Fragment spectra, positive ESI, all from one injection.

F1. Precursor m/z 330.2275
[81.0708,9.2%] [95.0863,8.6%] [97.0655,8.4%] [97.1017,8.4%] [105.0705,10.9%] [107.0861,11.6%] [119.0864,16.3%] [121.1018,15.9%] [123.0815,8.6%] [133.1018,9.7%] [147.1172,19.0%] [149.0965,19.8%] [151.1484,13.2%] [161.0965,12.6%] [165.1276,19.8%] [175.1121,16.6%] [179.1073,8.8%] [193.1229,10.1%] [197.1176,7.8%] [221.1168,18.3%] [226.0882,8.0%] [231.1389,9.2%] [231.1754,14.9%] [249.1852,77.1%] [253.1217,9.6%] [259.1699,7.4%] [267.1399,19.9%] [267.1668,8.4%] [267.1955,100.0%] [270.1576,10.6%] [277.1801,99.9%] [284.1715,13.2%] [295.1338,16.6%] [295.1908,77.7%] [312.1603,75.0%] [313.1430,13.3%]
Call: Fragment formulas: 277.1801 C17H25O3+, 267.1955 C16H27O3+. C17H32NO5+; most likely C17H28O5 as [M+NH4]+. No structure assigned. Estimated probability 0.97. tR 8.7 min.

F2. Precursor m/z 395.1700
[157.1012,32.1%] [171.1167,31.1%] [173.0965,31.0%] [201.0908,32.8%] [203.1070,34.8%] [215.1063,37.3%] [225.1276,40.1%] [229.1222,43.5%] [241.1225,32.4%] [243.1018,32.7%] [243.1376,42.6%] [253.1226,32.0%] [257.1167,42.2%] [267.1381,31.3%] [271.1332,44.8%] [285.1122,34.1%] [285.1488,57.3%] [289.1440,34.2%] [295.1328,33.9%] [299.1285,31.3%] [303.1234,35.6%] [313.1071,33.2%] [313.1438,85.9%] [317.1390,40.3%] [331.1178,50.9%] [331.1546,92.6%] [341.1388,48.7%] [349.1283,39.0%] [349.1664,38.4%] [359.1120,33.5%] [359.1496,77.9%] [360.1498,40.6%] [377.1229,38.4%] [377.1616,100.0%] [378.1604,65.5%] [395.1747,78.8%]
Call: Unknown. tR 4.9 min.

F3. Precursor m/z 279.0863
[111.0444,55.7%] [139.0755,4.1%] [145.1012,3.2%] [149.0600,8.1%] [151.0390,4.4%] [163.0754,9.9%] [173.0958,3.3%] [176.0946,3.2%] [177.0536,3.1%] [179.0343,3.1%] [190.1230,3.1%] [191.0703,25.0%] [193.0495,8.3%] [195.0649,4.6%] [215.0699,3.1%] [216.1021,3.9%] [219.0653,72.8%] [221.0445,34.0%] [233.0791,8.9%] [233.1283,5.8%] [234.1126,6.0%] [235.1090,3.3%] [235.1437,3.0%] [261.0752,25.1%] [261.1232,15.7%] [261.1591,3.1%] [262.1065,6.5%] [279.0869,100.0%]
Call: Fragments: 219.0653 C12H11O4+, 111.0444 C6H7O2+. Composition C14H15O6+; not identified further. Estimated probability 1.00. tR 3.1 min.

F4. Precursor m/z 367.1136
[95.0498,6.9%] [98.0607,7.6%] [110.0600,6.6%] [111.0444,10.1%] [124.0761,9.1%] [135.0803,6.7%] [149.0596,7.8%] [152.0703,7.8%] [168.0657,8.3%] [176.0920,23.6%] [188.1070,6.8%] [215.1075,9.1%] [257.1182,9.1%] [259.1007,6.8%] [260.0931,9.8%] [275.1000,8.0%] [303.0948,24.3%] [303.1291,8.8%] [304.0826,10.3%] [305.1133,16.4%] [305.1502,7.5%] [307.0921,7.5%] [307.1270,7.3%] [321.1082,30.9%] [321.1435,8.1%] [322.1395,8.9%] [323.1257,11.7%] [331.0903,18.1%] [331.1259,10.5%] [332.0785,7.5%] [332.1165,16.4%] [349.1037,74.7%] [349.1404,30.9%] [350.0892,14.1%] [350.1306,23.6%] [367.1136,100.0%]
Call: Composition C16H19N2O8+; not identified further. Estimated probability 0.94. tR 0.9 min.

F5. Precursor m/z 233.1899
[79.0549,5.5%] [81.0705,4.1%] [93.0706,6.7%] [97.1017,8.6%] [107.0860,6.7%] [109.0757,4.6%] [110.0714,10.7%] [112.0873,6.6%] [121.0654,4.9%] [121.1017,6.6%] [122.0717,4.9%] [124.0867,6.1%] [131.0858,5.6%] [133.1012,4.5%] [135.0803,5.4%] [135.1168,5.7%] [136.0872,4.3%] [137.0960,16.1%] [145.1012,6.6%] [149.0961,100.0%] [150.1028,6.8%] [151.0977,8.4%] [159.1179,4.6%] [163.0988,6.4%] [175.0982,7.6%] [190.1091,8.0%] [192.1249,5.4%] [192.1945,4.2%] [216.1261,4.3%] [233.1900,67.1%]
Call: Assigned ions: 149.0961 C10H13O+, 137.0960 C9H13O+. Composition C16H25O+; not identified further. Estimated probability 0.99. tR 11.0 min.

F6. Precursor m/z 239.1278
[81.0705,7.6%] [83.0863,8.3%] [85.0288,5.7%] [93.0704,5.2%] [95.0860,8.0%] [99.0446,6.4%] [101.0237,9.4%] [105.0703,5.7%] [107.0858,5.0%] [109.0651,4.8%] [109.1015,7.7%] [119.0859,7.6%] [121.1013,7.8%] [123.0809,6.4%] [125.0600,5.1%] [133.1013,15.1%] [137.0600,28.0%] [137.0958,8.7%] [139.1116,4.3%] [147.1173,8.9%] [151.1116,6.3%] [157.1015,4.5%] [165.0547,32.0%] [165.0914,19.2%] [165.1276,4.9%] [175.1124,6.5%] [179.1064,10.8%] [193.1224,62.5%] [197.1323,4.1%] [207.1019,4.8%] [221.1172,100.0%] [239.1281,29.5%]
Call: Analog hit: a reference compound | CC(C(=O)O)=C1CCC2(C)CCC(=O)C(C)C2C1=O | [M+H]+ | delta -26.0157 | -C2H2. Likely C13H18O4, observed as [M+H]+. The scaffold is a hypothesis. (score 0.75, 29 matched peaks). tR 9.6 min.

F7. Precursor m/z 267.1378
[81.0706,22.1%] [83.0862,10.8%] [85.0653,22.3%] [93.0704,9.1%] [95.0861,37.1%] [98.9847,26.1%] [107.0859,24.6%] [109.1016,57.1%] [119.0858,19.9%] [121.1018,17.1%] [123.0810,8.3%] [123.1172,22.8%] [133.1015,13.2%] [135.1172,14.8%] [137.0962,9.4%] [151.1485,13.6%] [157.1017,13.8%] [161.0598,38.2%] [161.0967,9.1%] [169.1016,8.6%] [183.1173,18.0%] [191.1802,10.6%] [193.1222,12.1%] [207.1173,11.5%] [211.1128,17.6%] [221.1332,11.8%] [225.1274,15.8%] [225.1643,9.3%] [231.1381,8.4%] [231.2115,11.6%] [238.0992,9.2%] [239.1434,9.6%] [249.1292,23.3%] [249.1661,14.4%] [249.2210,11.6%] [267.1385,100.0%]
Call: Assigned ions: 161.0598 C10H9O2+, 109.1016 C8H13+, 95.0861 C7H11+. Tentative composition C18H19O2+. Estimated probability 0.89. tR 10.4 min.

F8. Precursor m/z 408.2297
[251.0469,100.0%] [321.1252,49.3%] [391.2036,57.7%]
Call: Assigned ions: 391.2036 C22H32O4P+, 321.1252 C17H22O4P+, 251.0469 C12H12O4P+. C22H35NO4P+; most likely C22H31O4P as [M+NH4]+. No structure assigned. Likely class: Organic phosphoric acids and derivatives. Estimated probability 0.94. tR 10.5 min.

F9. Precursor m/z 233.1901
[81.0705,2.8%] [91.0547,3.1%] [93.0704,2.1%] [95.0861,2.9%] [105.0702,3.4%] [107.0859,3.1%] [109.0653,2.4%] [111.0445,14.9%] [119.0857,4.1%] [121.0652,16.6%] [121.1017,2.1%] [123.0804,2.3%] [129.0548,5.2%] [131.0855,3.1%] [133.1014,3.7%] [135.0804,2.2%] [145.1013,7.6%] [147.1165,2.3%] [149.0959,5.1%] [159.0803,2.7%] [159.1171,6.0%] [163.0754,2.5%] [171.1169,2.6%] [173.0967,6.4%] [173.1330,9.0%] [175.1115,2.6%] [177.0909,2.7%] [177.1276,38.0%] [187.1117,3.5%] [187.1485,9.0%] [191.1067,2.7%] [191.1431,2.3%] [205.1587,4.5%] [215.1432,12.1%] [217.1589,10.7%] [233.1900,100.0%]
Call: Fragments: 177.1276 C12H17O+, 121.0652 C8H9O+. Composition C16H25O+; not identified further. Estimated probability 1.00. tR 9.9 min.

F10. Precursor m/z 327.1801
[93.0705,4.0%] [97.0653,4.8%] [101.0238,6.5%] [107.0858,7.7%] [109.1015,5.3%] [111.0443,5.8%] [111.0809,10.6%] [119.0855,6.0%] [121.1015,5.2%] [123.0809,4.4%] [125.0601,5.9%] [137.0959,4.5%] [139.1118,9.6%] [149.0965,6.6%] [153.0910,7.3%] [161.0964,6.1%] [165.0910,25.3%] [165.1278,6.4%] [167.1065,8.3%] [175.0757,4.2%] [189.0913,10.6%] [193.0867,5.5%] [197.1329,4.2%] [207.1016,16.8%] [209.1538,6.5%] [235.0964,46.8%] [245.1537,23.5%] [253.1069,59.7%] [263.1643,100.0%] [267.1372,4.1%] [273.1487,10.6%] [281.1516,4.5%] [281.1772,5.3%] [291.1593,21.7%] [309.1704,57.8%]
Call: Main product ions: 309.1704 C17H25O5+, 263.1643 C16H23O3+, 245.1537 C16H21O2+, 165.0910 C10H13O2+. Composition C17H27O6+; not identified further. Estimated probability 0.99. tR 8.3 min.

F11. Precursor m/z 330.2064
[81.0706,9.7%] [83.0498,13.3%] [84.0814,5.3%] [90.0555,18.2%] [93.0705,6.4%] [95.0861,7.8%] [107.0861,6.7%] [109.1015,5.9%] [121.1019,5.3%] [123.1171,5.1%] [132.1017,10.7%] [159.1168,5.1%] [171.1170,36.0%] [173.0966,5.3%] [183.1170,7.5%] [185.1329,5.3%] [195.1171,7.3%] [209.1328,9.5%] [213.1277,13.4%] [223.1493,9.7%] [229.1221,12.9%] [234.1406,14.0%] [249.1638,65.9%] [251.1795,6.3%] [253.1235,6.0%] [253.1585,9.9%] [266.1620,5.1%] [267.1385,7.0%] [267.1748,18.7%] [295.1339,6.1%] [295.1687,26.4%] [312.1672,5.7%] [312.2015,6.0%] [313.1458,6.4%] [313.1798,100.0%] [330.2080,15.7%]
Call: Fragment formulas: 313.1798 C20H25O3+, 249.1638 C19H21+, 171.1170 C13H15+. C20H28NO3+; most likely C20H24O3 as [M+NH4]+. No structure assigned. Estimated probability 0.87. tR 9.5 min.

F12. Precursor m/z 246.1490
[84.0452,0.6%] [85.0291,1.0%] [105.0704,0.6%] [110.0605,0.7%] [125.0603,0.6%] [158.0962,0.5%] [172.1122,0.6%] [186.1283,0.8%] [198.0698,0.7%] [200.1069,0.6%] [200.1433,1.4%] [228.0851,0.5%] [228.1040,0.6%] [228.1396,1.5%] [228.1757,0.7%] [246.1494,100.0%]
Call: Assigned ions: 228.1396 C15H18NO+, 200.1433 C14H18N+, 186.1283 C13H16N+, 85.0291 C4H5O2+. Composition C15H20NO2+; not identified further. Estimated probability 0.97. tR 0.7 min.

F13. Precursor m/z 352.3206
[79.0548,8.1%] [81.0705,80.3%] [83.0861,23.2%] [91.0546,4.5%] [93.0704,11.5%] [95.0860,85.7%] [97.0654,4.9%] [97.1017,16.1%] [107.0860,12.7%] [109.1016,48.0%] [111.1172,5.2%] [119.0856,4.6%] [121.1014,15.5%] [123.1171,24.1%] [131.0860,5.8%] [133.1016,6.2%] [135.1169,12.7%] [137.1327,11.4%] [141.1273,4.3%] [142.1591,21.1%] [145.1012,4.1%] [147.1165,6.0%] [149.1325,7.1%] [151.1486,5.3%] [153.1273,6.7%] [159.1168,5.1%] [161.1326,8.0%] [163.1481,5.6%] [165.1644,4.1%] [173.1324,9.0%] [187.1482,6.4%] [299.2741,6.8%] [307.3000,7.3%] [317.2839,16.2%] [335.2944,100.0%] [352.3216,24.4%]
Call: Peaks explained: 335.2944 C22H39O2+, 109.1016 C8H13+, 95.0860 C7H11+, 81.0705 C6H9+. Composition C22H42NO2+; not identified further. Estimated probability 1.00. tR 11.0 min.

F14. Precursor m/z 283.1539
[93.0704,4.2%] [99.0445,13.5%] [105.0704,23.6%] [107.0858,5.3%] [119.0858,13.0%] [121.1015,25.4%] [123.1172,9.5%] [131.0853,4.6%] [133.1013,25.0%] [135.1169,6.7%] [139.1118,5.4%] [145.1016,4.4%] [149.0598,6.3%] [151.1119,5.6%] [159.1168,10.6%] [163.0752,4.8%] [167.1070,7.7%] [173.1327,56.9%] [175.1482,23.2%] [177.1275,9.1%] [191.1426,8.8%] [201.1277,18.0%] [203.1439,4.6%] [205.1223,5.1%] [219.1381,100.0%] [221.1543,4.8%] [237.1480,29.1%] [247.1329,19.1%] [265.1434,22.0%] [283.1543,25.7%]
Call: Fragment formulas: 219.1381 C14H19O2+, 173.1327 C13H17+, 121.1015 C9H13+. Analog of 8-hydroxy-4-(propan-2-ylidene)-10-oxatricyclo[7.2.1.01,5]dodecane-8-carboxylic acid (CC(C)=C1CCC23COC(C2)C(O)(C(=O)O)CCC13); mass difference +15.9949, +O. So [M+H]+ of C15H22O5. The formula is firmer than the structure. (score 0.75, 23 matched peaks). tR 8.4 min.

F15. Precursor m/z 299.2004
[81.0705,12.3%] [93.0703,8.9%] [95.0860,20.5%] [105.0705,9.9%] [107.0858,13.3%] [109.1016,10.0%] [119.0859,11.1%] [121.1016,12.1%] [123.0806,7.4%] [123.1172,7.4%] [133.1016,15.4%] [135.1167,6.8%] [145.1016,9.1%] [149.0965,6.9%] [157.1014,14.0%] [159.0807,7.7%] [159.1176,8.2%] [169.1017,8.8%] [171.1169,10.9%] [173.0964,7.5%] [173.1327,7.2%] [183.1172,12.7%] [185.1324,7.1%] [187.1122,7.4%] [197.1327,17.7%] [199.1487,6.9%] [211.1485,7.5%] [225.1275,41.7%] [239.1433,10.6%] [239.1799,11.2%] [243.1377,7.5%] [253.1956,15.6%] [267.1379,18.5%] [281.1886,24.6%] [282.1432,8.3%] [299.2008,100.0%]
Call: Assigned ions: 225.1275 C16H17O+, 95.0860 C7H11+. Composition C20H27O2+; not identified further. Estimated probability 1.00. tR 10.6 min.

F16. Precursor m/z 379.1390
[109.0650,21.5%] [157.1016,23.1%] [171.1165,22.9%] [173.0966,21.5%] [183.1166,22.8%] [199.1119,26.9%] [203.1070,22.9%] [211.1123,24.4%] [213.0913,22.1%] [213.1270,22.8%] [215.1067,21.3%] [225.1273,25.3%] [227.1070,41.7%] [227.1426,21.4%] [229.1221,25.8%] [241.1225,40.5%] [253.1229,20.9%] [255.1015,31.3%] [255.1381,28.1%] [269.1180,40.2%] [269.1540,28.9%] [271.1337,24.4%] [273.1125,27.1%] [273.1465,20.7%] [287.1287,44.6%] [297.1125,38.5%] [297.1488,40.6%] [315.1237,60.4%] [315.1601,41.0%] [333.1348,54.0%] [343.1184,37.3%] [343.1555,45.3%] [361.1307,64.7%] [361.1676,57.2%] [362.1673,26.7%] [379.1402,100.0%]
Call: Main product ions: 361.1307 C19H21O7+, 333.1348 C18H21O6+, 315.1237 C18H19O5+, 287.1287 C17H19O4+, 241.1225 C16H17O2+, 227.1070 C15H15O2+. Composition C19H23O8+; not identified further. Estimated probability 0.98. tR 4.7 min.

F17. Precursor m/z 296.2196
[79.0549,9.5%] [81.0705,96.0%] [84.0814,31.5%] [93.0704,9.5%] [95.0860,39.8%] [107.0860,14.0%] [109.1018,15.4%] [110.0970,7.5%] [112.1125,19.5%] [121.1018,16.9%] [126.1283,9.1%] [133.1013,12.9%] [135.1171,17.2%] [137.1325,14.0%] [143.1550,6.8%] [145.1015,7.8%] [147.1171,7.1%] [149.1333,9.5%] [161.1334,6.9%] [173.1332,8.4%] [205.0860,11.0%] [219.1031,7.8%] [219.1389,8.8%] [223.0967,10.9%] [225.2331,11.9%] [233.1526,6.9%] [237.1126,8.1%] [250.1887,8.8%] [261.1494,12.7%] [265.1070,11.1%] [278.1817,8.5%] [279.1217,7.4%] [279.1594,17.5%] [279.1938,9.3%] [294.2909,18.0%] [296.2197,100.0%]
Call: Composition C15H31NNaO3+; not identified further. This ion alone may not settle the call. Estimated probability 0.90. tR 9.4 min.

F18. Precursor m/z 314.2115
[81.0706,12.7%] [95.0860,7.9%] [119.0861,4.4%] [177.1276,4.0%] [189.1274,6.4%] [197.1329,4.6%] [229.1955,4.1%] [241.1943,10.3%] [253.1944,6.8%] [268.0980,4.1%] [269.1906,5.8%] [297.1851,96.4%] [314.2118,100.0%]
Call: Assigned ions: 297.1851 C20H25O2+, 81.0706 C6H9+. Composition C20H28NO2+; not identified further. Estimated probability 1.00. tR 9.0 min.

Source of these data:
Source given for the study: environmental samples
MS platform: Q Exactive
Preparation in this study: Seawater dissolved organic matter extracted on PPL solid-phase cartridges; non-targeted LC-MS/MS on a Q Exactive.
Extract: PPL solid-phase extraction
Material: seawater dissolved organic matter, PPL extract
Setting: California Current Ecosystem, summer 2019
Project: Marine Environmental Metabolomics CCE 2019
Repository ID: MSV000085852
